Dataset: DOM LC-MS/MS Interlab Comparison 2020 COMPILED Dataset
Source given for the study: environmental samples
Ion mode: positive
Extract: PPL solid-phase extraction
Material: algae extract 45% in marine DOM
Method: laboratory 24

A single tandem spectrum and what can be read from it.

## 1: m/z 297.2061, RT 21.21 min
<95.0856, 0.45> <C7H11+>
<109.1013, 0.38> <C8H13+>
<121.1013, 0.39> <C9H13+>
<123.1169, 0.47> <C9H15+>
<135.1171, 0.36> <C10H15+>
<219.1748, 0.33> <C15H23O+>
<223.1694, 0.46> <C14H23O2+>
<247.1695, 0.45> <C16H23O2+>
<265.1802, 0.66> <C16H25O3+>
<297.2060, 1.00> <precursor>

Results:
1 (297.2061): Composition C17H29O4+; not identified further.
